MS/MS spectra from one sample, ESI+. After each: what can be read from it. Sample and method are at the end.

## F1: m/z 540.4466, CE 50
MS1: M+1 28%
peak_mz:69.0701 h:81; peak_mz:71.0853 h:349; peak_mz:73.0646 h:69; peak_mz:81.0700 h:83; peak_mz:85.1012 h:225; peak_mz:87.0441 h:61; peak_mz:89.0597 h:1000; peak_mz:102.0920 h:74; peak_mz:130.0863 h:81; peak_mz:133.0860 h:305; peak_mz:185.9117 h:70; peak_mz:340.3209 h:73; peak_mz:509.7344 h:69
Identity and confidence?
Ion C28H62NO8+, likely [M+NH4]+ of C28H58O8; structure open. Likely class: Organooxygen compounds. (p = 0.93). RT = 44 s.
Chance of each structure for C28H58O8 [M+NH4]+: 0.53 CCCCCCCCCCCCCCOCCOCCOCCOCCOCCOCCOCCO; 0.47 none of these
Annotated peaks: 69.0701 C5H9+; 71.0853 C5H11+; 73.0646 C4H9O+; 81.0700 C6H9+; 85.1012 C6H13+; 87.0441 C4H7O2+

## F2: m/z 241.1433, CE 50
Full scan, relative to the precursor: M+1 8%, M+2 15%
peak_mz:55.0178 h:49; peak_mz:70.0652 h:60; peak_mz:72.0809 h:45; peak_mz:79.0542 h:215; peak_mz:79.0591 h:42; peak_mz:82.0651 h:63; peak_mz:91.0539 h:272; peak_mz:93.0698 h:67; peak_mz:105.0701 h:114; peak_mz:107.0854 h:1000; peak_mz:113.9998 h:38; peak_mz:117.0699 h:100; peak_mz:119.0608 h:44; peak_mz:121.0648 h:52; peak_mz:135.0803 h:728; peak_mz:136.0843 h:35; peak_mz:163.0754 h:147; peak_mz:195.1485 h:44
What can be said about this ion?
Ion C13H21O4+, likely [M+H]+ of C13H20O4; structure open. (p = 0.97). RT = 45 s.
Chance of each structure for C13H20O4 [M+H]+: 0.12 CCOC(=O)C(C)=CC1C(C(=O)OC)C1(C)C; 0.06 1-O-ethyl 9-O-methyl (2E,7E)-2-methylnona-2,7-dienedioate, CCOC(=O)C(C)=CCCCC=CC(=O)OC; 0.05 CCOC(=O)C1C(C=C(C)C(=O)OC)C1(C)C; 0.04 CCOC(=O)C(C)=CC=CCC(C)C(=O)OC; 0.73 none of these
Annotated peaks: 55.0178 C3H3O+; 79.0542 C6H7+; 91.0539 C7H7+; 93.0698 C7H9+; 105.0701 C8H9+; 107.0854 C8H11+; 117.0699 C9H9+; 121.0648 C8H9O+; 135.0803 C9H11O+; 163.0754 C10H11O2+ loss of C3H10O2

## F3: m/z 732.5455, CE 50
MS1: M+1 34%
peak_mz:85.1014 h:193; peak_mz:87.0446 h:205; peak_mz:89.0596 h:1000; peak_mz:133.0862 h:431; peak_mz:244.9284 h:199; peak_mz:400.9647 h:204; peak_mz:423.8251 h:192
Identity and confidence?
Ion C36H78NO13+, likely [M+NH4]+ of C36H74O13; structure open. Likely class: Organooxygen compounds. (p = 0.92). RT = 46 s.
Chance of each structure for C36H74O13 [M+NH4]+: 0.54 CCCCCCCCCCCCOCCOCCOCCOCCOCCOCCOCCOCCOCCOCCOCCOCCO; 0.46 none of these
Annotated peaks: 85.1014 C6H13+; 87.0446 C4H7O2+; 89.0596 C4H9O2+; 133.0862 C6H13O3+

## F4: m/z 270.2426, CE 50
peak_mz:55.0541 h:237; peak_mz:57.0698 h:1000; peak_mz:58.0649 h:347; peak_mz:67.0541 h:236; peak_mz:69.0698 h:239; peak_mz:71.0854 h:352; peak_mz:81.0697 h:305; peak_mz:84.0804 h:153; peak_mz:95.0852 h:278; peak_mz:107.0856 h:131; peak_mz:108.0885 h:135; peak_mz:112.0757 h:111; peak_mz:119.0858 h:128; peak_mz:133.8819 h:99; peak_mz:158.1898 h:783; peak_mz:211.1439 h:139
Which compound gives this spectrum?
Composition C16H32NO2+; not identified further. (p = 0.98). RT = 47 s.
Annotated peaks: 55.0541 C4H7+; 57.0698 C4H9+; 58.0649 C3H8N+; 67.0541 C5H7+; 69.0698 C5H9+; 71.0854 C5H11+; 81.0697 C6H9+; 84.0804 C5H10N+; 95.0852 C7H11+; 107.0856 C8H11+; 112.0757 C6H10NO+; 119.0858 C9H11+; 158.1898 C10H24N+

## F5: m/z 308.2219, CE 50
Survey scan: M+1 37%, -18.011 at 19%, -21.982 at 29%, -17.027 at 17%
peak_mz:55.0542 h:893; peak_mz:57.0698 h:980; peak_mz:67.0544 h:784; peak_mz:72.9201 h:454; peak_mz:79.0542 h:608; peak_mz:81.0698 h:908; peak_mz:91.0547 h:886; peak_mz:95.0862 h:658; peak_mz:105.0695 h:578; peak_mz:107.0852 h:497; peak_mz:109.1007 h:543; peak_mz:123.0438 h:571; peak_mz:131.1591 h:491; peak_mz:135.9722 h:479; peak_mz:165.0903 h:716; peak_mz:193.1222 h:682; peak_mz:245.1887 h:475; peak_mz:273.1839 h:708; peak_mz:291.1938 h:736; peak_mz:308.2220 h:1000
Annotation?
Composition C18H30NO3+; not identified further. (p = 1.00). RT = 48 s.
Annotated peaks: 55.0542 C4H7+; 57.0698 C4H9+; 67.0544 C5H7+; 79.0542 C6H7+; 81.0698 C6H9+; 91.0547 C7H7+; 95.0862 C7H11+; 105.0695 C8H9+; 107.0852 C8H11+; 109.1007 C8H13+; 123.0438 C7H7O2+; 165.0903 C10H13O2+; 193.1222 C12H17O2+; 273.1839 C18H25O2+ loss of H2O + NH3; 308.2220 precursor

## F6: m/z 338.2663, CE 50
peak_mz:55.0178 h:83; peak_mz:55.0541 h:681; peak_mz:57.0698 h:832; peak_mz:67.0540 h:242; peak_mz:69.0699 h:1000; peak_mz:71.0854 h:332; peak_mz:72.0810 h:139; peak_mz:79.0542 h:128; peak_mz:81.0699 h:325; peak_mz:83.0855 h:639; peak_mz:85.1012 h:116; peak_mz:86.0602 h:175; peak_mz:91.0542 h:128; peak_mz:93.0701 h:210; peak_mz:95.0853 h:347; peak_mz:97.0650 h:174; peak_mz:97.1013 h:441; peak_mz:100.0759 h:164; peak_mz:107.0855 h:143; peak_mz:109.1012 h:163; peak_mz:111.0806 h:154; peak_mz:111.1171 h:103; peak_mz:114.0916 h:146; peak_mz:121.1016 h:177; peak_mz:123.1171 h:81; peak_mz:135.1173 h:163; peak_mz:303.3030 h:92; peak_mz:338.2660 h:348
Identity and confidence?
Composition C18H37NNaO3+; not identified further. This ion alone may not settle the call. (p = 0.98). RT = 49 s.
Annotated peaks: 55.0178 C3H3O+; 55.0541 C4H7+; 57.0698 C4H9+; 67.0540 C5H7+; 69.0699 C5H9+; 71.0854 C5H11+; 72.0810 C4H10N+; 79.0542 C6H7+; 81.0699 C6H9+; 83.0855 C6H11+; 85.1012 C6H13+; 86.0602 C4H8NO+; 91.0542 C7H7+; 93.0701 C7H9+; 95.0853 C7H11+; 97.0650 C6H9O+; 97.1013 C7H13+; 100.0759 C5H10NO+; 107.0855 C8H11+; 109.1012 C8H13+; 111.0806 C7H11O+; 111.1171 C8H15+; 114.0916 C6H12NO+; 121.1016 C9H13+; 123.1171 C9H15+; 135.1173 C10H15+; 338.2660 precursor

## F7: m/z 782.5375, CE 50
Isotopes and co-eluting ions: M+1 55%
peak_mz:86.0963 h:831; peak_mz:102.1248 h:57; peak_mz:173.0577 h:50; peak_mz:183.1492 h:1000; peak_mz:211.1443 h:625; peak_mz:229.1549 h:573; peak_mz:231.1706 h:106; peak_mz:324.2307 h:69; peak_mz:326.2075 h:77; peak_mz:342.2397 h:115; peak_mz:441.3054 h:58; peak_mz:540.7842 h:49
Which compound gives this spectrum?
Not annotated. RT = 59 s

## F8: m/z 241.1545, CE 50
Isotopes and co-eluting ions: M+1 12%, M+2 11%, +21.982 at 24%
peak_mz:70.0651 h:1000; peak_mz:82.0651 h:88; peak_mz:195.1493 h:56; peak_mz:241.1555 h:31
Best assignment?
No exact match. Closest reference: H-Pro-Val-OH, CC(C)C(NC(=O)C1CCCN1)C(=O)O ([M+H]+ 215.1390), shifted by +26.0157 (+C2H2). Likely C12H20N2O3, observed as [M+H]+. Reads as C2H2 more (two carbons and a double bond). Treat the relationship as a lead only. RT = 61 s.
Annotated peaks: 70.0651 C4H8N+; 195.1493 C11H19N2O+ loss of CH2O2; 241.1555 precursor

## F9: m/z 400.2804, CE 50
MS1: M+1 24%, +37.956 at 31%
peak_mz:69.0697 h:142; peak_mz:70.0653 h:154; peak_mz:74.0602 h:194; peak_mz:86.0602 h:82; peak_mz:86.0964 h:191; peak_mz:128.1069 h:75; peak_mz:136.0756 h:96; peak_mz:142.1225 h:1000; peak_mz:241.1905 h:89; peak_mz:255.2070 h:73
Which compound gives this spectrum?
Ion C20H38N3O5+; neutral C20H37N3O5, RDBE 4; structure open. RT = 90 s.
Annotated peaks: 69.0697 C5H9+; 70.0653 C4H8N+; 74.0602 C3H8NO+; 86.0602 C4H8NO+; 86.0964 C5H12N+; 128.1069 C7H14NO+; 136.0756 C8H10NO+; 142.1225 C8H16NO+; 241.1905 C13H25N2O2+; 255.2070 C14H27N2O2+

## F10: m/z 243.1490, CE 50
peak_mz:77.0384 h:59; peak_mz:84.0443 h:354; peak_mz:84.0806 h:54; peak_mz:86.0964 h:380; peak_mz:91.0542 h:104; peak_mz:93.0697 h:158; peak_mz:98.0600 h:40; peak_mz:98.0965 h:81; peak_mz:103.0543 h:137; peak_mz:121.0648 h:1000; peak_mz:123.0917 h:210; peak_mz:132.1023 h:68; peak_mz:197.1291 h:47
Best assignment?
Composition C15H19N2O+; not identified further. (p = 0.99). RT = 96 s.
Annotated peaks: 77.0384 C6H5+; 84.0443 C4H6NO+; 84.0806 C5H10N+; 86.0964 C5H12N+; 91.0542 C7H7+; 93.0697 C7H9+; 98.0600 C5H8NO+; 98.0965 C6H12N+; 103.0543 C8H7+; 121.0648 C8H9O+; 123.0917 C7H11N2+

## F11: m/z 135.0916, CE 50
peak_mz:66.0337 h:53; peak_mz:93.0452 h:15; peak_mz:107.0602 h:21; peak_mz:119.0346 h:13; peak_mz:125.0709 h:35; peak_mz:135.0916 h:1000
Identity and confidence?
Composition C8H11N2+; not identified further. (p = 0.99). RT = 139 s.
Annotated peaks: 66.0337 C4H4N+ loss of C4H7N; 93.0452 C5H5N2+ loss of C3H6; 107.0602 C6H7N2+ loss of C2H4; 135.0916 precursor

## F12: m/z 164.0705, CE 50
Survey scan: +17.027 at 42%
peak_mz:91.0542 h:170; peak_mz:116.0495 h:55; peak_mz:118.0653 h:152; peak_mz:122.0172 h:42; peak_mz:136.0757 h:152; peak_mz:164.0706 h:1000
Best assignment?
Composition C9H10NO2+; not identified further. (p = 1.00). RT = 177 s.
Annotated peaks: 91.0542 C7H7+ loss of C2H3NO2; 116.0495 C8H6N+ loss of CH4O2; 118.0653 C8H8N+ loss of CH2O2; 136.0757 C8H10NO+ loss of CO; 164.0706 precursor

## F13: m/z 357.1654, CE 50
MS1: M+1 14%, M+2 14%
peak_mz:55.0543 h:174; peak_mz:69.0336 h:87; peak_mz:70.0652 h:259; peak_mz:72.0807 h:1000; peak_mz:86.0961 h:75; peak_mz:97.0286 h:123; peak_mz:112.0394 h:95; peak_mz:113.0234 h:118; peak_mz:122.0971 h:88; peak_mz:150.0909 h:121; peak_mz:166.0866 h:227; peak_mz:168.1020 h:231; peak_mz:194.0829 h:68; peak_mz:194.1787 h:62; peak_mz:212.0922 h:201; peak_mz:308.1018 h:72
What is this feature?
Ion formula probably C16H25N2O7+. (p = 0.63). RT = 192 s.
Annotated peaks: 55.0543 C4H7+; 69.0336 C4H5O+; 70.0652 C4H8N+; 72.0807 C4H10N+; 86.0961 C5H12N+; 97.0286 C5H5O2+; 112.0394 C5H6NO2+; 113.0234 C5H5O3+; 122.0971 C8H12N+; 150.0909 C9H12NO+; 166.0866 C9H12NO2+; 168.1020 C9H14NO2+; 212.0922 C10H14NO4+

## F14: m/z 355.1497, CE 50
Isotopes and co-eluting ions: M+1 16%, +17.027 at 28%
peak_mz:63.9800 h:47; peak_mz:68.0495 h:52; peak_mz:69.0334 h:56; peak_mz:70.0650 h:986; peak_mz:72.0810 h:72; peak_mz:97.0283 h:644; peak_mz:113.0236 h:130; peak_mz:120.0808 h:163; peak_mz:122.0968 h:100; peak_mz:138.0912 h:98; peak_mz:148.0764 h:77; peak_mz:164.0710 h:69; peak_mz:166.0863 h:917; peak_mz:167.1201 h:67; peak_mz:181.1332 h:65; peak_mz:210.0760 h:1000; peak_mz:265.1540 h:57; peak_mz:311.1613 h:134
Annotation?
Ion C16H23N2O7+, likely [M+H]+ of C16H22N2O7; structure open. Likely class: Carboxylic acids and derivatives. (p = 0.89). RT = 252 s.
Annotated peaks: 68.0495 C4H6N+; 69.0334 C4H5O+; 70.0650 C4H8N+; 72.0810 C4H10N+; 97.0283 C5H5O2+; 113.0236 C5H5O3+; 120.0808 C8H10N+; 122.0968 C8H12N+; 138.0912 C8H12NO+; 148.0764 C9H10NO+; 164.0710 C9H10NO2+; 166.0863 C9H12NO2+; 181.1332 C10H17N2O+; 210.0760 C10H12NO4+; 265.1540 C14H21N2O3+ loss of C2H2O4

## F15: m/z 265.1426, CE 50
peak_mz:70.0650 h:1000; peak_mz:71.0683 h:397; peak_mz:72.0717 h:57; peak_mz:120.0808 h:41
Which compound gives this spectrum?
No annotation. RT = 289 s

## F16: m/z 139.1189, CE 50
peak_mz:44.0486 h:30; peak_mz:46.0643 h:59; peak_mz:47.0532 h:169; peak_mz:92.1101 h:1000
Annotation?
No confident match or formula. RT = 300 s

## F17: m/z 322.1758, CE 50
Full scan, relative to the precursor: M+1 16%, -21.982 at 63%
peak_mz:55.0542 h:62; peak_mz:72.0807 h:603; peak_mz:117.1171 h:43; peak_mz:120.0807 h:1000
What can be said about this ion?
Ion C16H24N3O4+, likely [M+H]+ of C16H23N3O4; structure open. (p = 1.00). RT = 336 s.
Chance of each structure for C16H23N3O4 [M+H]+: 0.12 Val-Phe-Gly, CC(C)C(N)C(=O)NC(Cc1ccccc1)C(=O)NCC(=O)O; 0.88 none of these
Annotated peaks: 55.0542 C4H7+; 72.0807 C4H10N+; 120.0807 C8H10N+

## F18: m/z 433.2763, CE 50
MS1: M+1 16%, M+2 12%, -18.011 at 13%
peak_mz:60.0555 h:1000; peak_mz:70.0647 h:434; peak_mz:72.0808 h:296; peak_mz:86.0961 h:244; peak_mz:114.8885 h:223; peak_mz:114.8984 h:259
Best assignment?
Best formula C18H36N6O6 as [M+H]+; not identified further. RT = 377 s.
Annotated peaks: 70.0647 C4H8N+; 72.0808 C4H10N+; 86.0961 C5H12N+

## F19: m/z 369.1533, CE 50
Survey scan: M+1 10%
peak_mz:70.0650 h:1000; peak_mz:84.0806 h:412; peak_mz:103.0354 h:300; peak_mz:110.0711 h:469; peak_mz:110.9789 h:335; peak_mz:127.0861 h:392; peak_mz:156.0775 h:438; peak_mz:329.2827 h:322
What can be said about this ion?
Ion C14H26KN4O5+, likely [M+K]+ of C14H26N4O5; structure open. This ion alone may not settle the call. (p = 0.93). RT = 396 s.
Annotated peaks: 70.0650 C4H8N+; 84.0806 C5H10N+; 110.0711 C5H8N3+; 127.0861 C6H11N2O+

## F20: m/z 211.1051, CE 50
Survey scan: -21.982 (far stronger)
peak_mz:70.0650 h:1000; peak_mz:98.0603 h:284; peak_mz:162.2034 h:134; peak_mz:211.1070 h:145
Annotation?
Composition C8H16N2NaO3+; not identified further. This ion alone may not settle the call. (p = 0.97). RT = 412 s.
Annotated peaks: 70.0650 C4H8N+; 98.0603 C5H8NO+; 211.1070 precursor

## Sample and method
Instrument: Thermo Orbitrap Exploris 240
Run type: pooled QC
Run details: material: Bacterial cells
Title: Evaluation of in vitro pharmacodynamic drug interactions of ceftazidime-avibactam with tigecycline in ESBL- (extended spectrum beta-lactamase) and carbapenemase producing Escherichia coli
